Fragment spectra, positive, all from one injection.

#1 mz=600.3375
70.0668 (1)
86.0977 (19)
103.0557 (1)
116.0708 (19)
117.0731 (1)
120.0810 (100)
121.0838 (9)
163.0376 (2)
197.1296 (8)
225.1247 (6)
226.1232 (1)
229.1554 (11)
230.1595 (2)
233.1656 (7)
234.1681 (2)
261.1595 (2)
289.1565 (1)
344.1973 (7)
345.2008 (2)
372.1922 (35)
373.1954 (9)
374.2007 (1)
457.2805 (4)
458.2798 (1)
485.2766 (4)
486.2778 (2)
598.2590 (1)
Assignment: Ion C31H46N5O7+, likely [M+H]+ of C31H45N5O7; structure open. Likely class: Polypeptides. Eluted at 296 s.
Chance of each structure for C31H45N5O7 [M+H]+: CCC(C)C(NC(=O)C(Cc1ccccc1)NC(=O)C(CC(C)C)NC(=O)C1CCC(=O)N1)C(=O)N1CCCC1C(=O)O (in silico), p=9%; CCC(C)C(NC(=O)C1CCC(=O)N1)C(=O)NC(Cc1ccccc1)C(=O)NC(C(=O)N1CCCC1C(=O)O)C(C)CC (in silico), p=7%; other, p=84%
Assigned peaks: 116.0708 C5H10NO2+; 120.0810 C8H10N+; 197.1296 C10H17N2O2+; 225.1247 C11H17N2O3+; 229.1554 C11H21N2O3+; 233.1656 C14H21N2O+; 344.1973 C19H26N3O3+; 372.1922 C20H26N3O4+; 457.2805 C25H37N4O4+ (loss of C6H9NO3)

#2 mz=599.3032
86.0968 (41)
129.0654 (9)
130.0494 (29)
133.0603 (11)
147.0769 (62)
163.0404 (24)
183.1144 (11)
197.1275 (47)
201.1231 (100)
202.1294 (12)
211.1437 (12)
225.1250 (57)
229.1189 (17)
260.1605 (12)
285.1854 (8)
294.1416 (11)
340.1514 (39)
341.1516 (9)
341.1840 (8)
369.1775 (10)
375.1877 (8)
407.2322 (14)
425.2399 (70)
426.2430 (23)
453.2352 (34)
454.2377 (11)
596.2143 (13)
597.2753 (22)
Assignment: Ion C26H43N6O10+, likely [M+H]+ of C26H42N6O10; structure open. Likely class: Polypeptides. Eluted at 229 s.
Assigned peaks: 86.0968 C5H12N+; 129.0654 C5H9N2O2+; 130.0494 C5H8NO3+; 133.0603 C4H9N2O3+; 147.0769 C5H11N2O3+; 197.1275 C8H15N5O+•; 201.1231 C9H17N2O3+; 211.1437 C11H19N2O2+; 260.1605 C11H22N3O4+; 285.1854 C19H25O2+; 294.1416 C9H20N5O6+; 340.1514 C15H22N3O6+; 375.1877 C15H27N4O7+; 453.2352 C21H33N4O7+ (loss of C5H10N2O3)

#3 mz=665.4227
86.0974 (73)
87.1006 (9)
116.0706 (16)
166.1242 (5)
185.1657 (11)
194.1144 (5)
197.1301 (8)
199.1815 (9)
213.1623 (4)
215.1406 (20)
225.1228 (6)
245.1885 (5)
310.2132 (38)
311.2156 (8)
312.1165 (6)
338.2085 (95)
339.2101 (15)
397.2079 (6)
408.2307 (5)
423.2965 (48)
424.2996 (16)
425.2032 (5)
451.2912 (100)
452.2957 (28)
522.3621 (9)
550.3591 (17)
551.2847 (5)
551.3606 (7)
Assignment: Ion C33H57N6O8+, likely [M+H]+ of C33H56N6O8; structure open. Eluted at 295 s.
Assigned peaks: 86.0974 C5H12N+; 116.0706 C5H10NO2+; 185.1657 C10H21N2O+; 194.1144 C6H16N3O4+; 199.1815 C11H23N2O+; 225.1228 C11H17N2O3+; 310.2132 C16H28N3O3+; 312.1165 C8H18N5O8+; 338.2085 C17H28N3O4+; 397.2079 C18H29N4O6+; 425.2032 C19H29N4O7+; 451.2912 C23H39N4O5+; 550.3591 C28H48N5O6+ (loss of C5H9NO2); 551.2847 C25H39N6O8+ (loss of C8H18)

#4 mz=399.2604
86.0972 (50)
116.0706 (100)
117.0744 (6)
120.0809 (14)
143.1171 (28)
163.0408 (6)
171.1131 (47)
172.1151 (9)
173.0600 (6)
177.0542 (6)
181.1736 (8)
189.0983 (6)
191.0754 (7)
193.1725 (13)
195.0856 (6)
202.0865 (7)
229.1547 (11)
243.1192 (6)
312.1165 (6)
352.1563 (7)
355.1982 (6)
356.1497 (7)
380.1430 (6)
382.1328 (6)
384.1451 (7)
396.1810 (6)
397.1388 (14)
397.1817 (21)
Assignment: Composition C19H35N4O5+; not identified further. Eluted at 226 s.
Assigned peaks: 86.0972 C5H12N+; 116.0706 C5H10NO2+; 120.0809 C8H10N+; 171.1131 C8H15N2O2+; 173.0600 C11H9O2+; 177.0542 C10H9O3+; 189.0983 C6H13N4O3+; 202.0865 C12H12NO2+ (loss of C7H23N3O3); 229.1547 C11H21N2O3+ (loss of C8H14N2O2); 355.1982 C16H27N4O5+ (loss of C3H8)

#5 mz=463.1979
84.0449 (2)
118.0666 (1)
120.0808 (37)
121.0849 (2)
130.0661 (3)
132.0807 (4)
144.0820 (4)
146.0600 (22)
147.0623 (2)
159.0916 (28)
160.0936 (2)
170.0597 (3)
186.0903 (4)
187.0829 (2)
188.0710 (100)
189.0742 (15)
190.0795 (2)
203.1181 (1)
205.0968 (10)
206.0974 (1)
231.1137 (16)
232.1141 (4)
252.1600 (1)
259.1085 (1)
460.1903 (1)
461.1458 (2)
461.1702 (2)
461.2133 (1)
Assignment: Composition C25H27N4O5+; not identified further. Likely class: Carboxylic acids and derivatives. Eluted at 273 s.
Assigned peaks: 120.0808 C8H10N+; 146.0600 C9H8NO+; 159.0916 C10H11N2+; 188.0710 C11H10NO2+; 205.0968 C11H13N2O2+; 231.1137 C13H15N2O2+

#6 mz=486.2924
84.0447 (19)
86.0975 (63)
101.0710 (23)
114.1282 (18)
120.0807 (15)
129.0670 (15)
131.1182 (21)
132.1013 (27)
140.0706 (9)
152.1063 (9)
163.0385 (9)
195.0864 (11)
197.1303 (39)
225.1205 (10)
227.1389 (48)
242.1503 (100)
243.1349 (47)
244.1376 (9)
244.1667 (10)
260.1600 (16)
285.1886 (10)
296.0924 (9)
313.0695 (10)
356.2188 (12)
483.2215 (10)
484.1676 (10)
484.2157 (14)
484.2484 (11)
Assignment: Ion C22H40N5O7+, likely [M+H]+ of C22H39N5O7; structure open. Eluted at 258 s.
Assigned peaks: 84.0447 C4H6NO+; 86.0975 C5H12N+; 101.0710 C4H9N2O+; 114.1282 C7H16N+; 120.0807 C8H10N+; 129.0670 C5H9N2O2+; 131.1182 C6H15N2O+; 132.1013 C6H14NO2+; 140.0706 C7H10NO2+; 152.1063 C9H14NO+; 163.0385 C9H7O3+; 195.0864 C7H15O6+; 225.1205 C6H17N4O5+; 227.1389 C11H19N2O3+; 242.1503 C11H20N3O3+; 243.1349 C11H19N2O4+; 244.1667 C11H22N3O3+; 260.1600 C11H22N3O4+; 356.2188 C17H30N3O5+ (loss of C5H10N2O2)

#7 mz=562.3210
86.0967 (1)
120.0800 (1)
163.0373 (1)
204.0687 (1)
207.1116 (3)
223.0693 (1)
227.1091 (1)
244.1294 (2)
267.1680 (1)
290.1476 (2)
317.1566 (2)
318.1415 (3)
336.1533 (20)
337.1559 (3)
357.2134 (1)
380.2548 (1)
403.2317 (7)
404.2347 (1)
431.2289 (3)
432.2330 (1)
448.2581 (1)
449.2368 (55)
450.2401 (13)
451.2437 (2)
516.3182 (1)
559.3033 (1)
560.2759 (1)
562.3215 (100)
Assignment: Ion C26H45N5NaO7+, likely [M+Na]+ of C26H45N5O7; structure open. Eluted at 281 s.
Assigned peaks: 317.1566 C13H26NaO7+; 403.2317 C19H32N4NaO4+ (loss of C7H13NO3); 449.2368 C20H34N4NaO6+ (loss of C6H11NO)

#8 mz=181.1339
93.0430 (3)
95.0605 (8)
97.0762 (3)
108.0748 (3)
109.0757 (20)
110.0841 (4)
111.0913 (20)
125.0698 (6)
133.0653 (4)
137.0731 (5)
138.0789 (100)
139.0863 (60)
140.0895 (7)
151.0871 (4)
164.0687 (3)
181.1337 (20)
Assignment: Ion C10H17N2O+, likely [M+H]+ of C10H16N2O; structure open. Likely class: Diazines. Eluted at 239 s.
Chance of each structure for C10H16N2O [M+H]+: 5,6-dimethyl-3-(2-methylpropyl)-1H-pyrazin-2-one, Cc1nc(CC(C)C)c(=O)[nH]c1C, p=9%; 1,6-dimethyl-3-(2-methylpropyl)pyrazin-2-one, Cc1cnc(CC(C)C)c(=O)n1C, p=5%; other, p=86%
Assigned peaks: 95.0605 C5H7N2+ (loss of C5H10O); 109.0757 C6H9N2+ (loss of C4H8O); 111.0913 C6H11N2+ (loss of C4H6O); 138.0789 C7H10N2O+•; 139.0863 C7H11N2O+ (loss of C3H6); 151.0871 C8H11N2O+ (loss of C2H6); 181.1337 C10H17N2O+ (precursor)

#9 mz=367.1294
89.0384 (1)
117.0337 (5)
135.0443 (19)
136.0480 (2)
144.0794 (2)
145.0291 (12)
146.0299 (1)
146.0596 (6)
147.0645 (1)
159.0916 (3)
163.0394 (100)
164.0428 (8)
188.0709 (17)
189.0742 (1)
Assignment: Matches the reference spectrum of N-Caffeoyltryptophan. Formula C20H18N2O5, ion [M+H]+, structure O=C(C=Cc1ccc(O)c(O)c1)NC(Cc1c[nH]c2ccccc12)C(=O)O. Belongs to Carboxylic acids and derivatives. Eluted at 268 s.
Assigned peaks: 89.0384 C7H5+; 117.0337 C8H5O+; 135.0443 C8H7O2+ from *C=Cc1ccc(O)c(O)c1; 145.0291 C9H5O2+; 146.0596 C9H8NO+; 159.0916 C10H11N2+ tryptophan immonium; 163.0394 C9H7O3+ caffeoyl acylium; 188.0709 C11H10NO2+ from *C(Cc1c[nH]c2ccccc12)C(=O)O

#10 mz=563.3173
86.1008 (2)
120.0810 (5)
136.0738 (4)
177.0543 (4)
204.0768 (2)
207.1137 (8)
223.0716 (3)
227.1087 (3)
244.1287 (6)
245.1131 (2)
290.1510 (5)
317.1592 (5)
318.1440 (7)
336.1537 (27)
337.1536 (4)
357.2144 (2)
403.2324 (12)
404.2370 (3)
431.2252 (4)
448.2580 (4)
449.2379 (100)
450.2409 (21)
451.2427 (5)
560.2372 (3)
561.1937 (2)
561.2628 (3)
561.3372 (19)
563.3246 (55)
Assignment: No confident match or formula. Eluted at 280 s.

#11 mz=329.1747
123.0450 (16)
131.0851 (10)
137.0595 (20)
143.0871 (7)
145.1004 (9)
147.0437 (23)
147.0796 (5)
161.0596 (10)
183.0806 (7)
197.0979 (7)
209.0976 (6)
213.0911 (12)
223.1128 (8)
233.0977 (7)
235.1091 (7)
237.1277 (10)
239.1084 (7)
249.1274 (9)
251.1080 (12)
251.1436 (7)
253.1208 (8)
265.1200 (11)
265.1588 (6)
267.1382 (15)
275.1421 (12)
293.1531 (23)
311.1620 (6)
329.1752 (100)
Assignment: Composition C20H25O4+; not identified further. Eluted at 261 s.
Assigned peaks: 123.0450 C7H7O2+; 131.0851 C10H11+ (loss of C10H14O4); 137.0595 C8H9O2+ (loss of C12H16O2); 145.1004 C11H13+ (loss of C9H12O4); 147.0437 C9H7O2+ (loss of C11H18O2); 161.0596 C10H9O2+ (loss of C10H16O2); 183.0806 C13H11O+ (loss of C7H14O3); 213.0911 C14H13O2+ (loss of C6H12O2); 223.1128 C16H15O+ (loss of C4H10O3); 237.1277 C17H17O+ (loss of C3H8O3); 249.1274 C18H17O+ (loss of C2H8O3); 251.1080 C17H15O2+ (loss of C3H10O2); 251.1436 C18H19O+ (loss of C2H6O3); 265.1588 C19H21O+ (loss of CH2O2 + H2O); 267.1382 C18H19O2+ (loss of C2H6O2); 275.1421 C20H19O+ (loss of 3 H2O); 293.1531 C20H21O2+ (loss of 2 H2O); 329.1752 C20H25O4+ (precursor)

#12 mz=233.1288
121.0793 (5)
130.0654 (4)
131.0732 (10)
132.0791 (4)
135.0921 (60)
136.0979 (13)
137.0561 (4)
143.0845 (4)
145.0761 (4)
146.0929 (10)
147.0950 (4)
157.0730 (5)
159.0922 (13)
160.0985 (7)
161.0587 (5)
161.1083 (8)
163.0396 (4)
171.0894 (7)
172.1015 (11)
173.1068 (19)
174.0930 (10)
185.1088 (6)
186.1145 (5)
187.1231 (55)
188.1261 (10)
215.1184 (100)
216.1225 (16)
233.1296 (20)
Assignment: Ion C13H17N2O2+, likely [M+H]+ of C13H16N2O2; structure open. Eluted at 229 s.
Chance of each structure for C13H16N2O2 [M+H]+: Cc1nc(C)c(Cc2ccc(CO)o2)nc1C (in silico), p=12%; 1-(furan-2-yl)-2-(3,5,6-trimethylpyrazin-2-yl)ethanol, Cc1nc(C)c(CC(O)c2ccco2)nc1C, p=4%; other, p=84%
Assigned peaks: 131.0732 C9H9N+•; 135.0921 C8H11N2+ (loss of C5H6O2); 159.0922 C10H11N2+ (loss of C3H6O2); 161.1083 C10H13N2+ (loss of C3H4O2); 173.1068 C11H13N2+ (loss of C2H4O2); 187.1231 C12H15N2+ (loss of CH2O2); 215.1184 C13H15N2O+ (loss of H2O); 233.1296 C13H17N2O2+ (precursor)

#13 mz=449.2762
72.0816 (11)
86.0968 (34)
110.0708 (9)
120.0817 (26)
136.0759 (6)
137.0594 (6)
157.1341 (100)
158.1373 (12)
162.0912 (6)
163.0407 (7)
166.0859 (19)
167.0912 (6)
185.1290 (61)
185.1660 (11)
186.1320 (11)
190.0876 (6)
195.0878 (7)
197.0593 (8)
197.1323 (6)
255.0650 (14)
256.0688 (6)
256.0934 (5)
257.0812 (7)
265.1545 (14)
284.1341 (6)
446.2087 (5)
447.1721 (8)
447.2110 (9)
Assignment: Ion C23H37N4O5+, likely [M+H]+ of C23H36N4O5; structure open. Eluted at 248 s.
Assigned peaks: 72.0816 C4H10N+; 86.0968 C5H12N+; 110.0708 C5H8N3+; 120.0817 C8H10N+; 136.0759 C8H10NO+; 137.0594 C8H9O2+; 157.1341 C8H17N2O+; 162.0912 C10H12NO+; 166.0859 C9H12NO2+; 185.1290 C9H17N2O2+; 185.1660 C10H21N2O+; 195.0878 C8H11N4O2+; 197.0593 C13H9O2+; 197.1323 C15H17+; 256.0934 C10H14N3O5+ (loss of C13H23N); 265.1545 C14H21N2O3+ (loss of C9H16N2O2)

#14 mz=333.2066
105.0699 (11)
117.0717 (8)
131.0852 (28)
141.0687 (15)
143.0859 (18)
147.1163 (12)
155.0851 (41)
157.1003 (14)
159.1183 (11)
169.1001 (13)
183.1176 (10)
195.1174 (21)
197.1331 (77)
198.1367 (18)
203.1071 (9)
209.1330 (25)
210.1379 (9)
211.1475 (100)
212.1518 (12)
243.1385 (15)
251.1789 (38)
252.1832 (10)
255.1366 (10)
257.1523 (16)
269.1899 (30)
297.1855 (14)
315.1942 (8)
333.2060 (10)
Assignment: Ion C20H29O4+, likely [M+H]+ of C20H28O4; structure open. Eluted at 274 s.
Chance of each structure for C20H28O4 [M+H]+: CC(C)(O)c1ccc2c(c1)C(O)CC1C(C)(C(=O)O)CCCC21C, p=15%; CC(C)(O)c1ccc2c(c1)CCC1C(C)(C(=O)O)CCC(O)C21C, p=7%; 1beta,7beta-Dihydroxydehydroabietic acid, CC(C)c1ccc2c(c1)C(O)CC1C(C)(C(=O)O)CCC(O)C21C, p=4%; other, p=74%
Assigned peaks: 105.0699 C8H9+; 131.0852 C10H11+; 143.0859 C11H11+ (loss of C9H18O4); 147.1163 C11H15+ (loss of C9H14O4); 155.0851 C12H11+ (loss of C8H18O4); 183.1176 C14H15+ (loss of C6H14O4); 197.1331 C15H17+ (loss of C5H12O4); 203.1071 C13H15O2+ (loss of C7H14O2); 211.1475 C16H19+ (loss of C4H10O4); 243.1385 C16H19O2+ (loss of C4H10O2); 251.1789 C19H23+ (loss of CH6O4); 269.1899 C19H25O+ (loss of CH2O2 + H2O); 297.1855 C20H25O2+ (loss of 2 H2O); 333.2060 C20H29O4+ (precursor)

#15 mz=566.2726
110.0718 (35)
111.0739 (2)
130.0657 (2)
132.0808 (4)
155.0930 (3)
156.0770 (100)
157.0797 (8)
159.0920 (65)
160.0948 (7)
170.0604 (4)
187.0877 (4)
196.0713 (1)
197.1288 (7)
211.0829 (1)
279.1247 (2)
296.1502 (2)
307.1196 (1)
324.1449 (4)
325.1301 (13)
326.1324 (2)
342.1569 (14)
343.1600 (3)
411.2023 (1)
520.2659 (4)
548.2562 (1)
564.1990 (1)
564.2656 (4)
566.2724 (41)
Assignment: Ion C28H36N7O6+, likely [M+H]+ of C28H35N7O6; structure open. Likely class: Polypeptides. Eluted at 232 s.
Chance of each structure for C28H35N7O6 [M+H]+: CCC(C)C(NC(=O)C1CCC(=O)N1)C(=O)NC(Cc1c[nH]c2ccccc12)C(=O)NC(Cc1cnc[nH]1)C(=O)O (in silico), p=16%; CC(C)CC(NC(=O)C1CCC(=O)N1)C(=O)NC(Cc1c[nH]c2ccccc12)C(=O)NC(Cc1cnc[nH]1)C(=O)O (in silico), p=6%; other, p=78%
Assigned peaks: 110.0718 C5H8N3+; 156.0770 C6H10N3O2+; 159.0920 C10H11N2+; 170.0604 C11H8NO+; 197.1288 C10H17N2O2+; 325.1301 C17H17N4O3+; 342.1569 C17H20N5O3+

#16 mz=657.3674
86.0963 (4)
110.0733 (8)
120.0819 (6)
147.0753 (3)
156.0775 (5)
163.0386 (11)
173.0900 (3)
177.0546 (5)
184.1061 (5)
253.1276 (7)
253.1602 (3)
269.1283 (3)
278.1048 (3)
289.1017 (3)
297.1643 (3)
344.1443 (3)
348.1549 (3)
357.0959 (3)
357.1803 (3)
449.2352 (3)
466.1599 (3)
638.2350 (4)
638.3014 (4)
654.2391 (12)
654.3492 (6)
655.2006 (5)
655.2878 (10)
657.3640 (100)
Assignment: No confident match or formula. Eluted at 239 s.

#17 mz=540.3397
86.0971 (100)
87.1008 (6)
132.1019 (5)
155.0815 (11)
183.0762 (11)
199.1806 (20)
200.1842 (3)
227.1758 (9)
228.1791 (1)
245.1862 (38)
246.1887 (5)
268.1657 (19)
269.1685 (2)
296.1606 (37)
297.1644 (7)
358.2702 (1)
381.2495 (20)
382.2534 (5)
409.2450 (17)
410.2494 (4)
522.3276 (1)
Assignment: Ion C26H46N5O7+, likely [M+H]+ of C26H45N5O7; structure open. Likely class: Polypeptides. Eluted at 281 s.
Assigned peaks: 86.0971 C5H12N+; 132.1019 C6H14NO2+; 155.0815 C7H11N2O2+; 183.0762 C8H11N2O3+; 199.1806 C11H23N2O+; 227.1758 C12H23N2O2+; 245.1862 C12H25N2O3+; 268.1657 C13H22N3O3+; 296.1606 C14H22N3O4+; 381.2495 C19H33N4O4+ (loss of C7H13NO3); 409.2450 C20H33N4O5+ (loss of C6H13NO2)

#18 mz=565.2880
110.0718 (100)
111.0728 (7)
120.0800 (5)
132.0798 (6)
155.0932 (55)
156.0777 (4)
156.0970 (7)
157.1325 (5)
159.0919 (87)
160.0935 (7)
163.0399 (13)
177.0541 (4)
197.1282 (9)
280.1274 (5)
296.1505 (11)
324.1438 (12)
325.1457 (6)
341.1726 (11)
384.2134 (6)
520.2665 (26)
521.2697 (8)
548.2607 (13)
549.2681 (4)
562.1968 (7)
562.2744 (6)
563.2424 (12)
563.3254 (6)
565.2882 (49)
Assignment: Ion C28H37N8O5+, likely [M+H]+ of C28H36N8O5; structure open. Likely class: Polypeptides. Eluted at 226 s.
Chance of each structure for C28H36N8O5 [M+H]+: CC(C)CC(NC(=O)C1CCC(=O)N1)C(=O)NC(Cc1c[nH]c2ccccc12)C(=O)NC(Cc1cnc[nH]1)C(N)=O (in silico), p=12%; CCC(C)C(NC(=O)C1CCC(=O)N1)C(=O)NC(Cc1c[nH]c2ccccc12)C(=O)NC(Cc1cnc[nH]1)C(N)=O (in silico), p=6%; other, p=82%
Assigned peaks: 110.0718 C5H8N3+; 120.0800 C8H10N+; 155.0932 C6H11N4O+; 156.0777 C6H10N3O2+; 159.0919 C10H11N2+; 163.0399 C9H7O3+; 177.0541 C10H9O3+; 197.1282 C10H17N2O2+; 341.1726 C17H21N6O2+; 384.2134 C19H26N7O2+ (loss of C9H11NO3); 520.2665 C27H34N7O4+ (loss of CH3NO); 548.2607 C28H34N7O5+ (loss of NH3); 565.2882 C28H37N8O5+ (precursor)

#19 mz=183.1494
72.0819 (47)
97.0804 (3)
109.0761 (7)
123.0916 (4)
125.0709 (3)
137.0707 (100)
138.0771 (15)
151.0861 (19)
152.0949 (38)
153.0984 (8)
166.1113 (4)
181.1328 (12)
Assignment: Not annotated. Eluted at 245 s.

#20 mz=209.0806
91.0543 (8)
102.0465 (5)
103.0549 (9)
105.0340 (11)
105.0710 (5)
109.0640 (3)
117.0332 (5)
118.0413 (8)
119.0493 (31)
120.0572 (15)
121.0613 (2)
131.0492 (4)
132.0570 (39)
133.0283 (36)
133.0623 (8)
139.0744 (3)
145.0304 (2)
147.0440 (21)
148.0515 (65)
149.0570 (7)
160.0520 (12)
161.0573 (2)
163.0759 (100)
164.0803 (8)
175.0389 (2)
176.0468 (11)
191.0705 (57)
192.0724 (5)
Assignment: 3,4-Dimethoxycinnamic acid, C11H12O4, [M+H]+, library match (level 2). SMILES COc1ccc(C=CC(=O)O)cc1OC. Eluted at 255 s.
Assigned peaks: 91.0543 C7H7+ benzyl/tropylium; 103.0549 C8H7+ (loss of C3H6O4); 105.0340 C7H5O+ (loss of C4H8O3); 117.0332 C8H5O+ (loss of C3H8O3); 119.0493 C8H7O+ (loss of C3H6O3); 120.0572 C8H8O+•; 131.0492 C9H7O+ (loss of C2H6O3); 132.0570 C9H8O+•; 133.0283 C8H5O2+ (loss of C3H8O2); 147.0440 C9H7O2+ coumaroyl acylium; 148.0515 C9H8O2+•; 160.0520 C10H8O2+•; 163.0759 C10H11O2+ (loss of CH2O2); 175.0389 C10H7O3+ (loss of CH6O); 176.0468 C10H8O3+•; 191.0705 C11H11O3+ (loss of H2O)

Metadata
Source given for the study: food fermentation metagenome
MS platform: maXis
Preparation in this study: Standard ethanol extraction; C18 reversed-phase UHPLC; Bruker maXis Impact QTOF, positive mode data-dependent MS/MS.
Method: C18 UHPLC, positive mode, maXis Impact
Extract: ethanol
Beverage type: coffee
Material: Coffee, iced, unsweetened, Starbucks
Title: GFOP - Food - Beverage - plate28 beverage
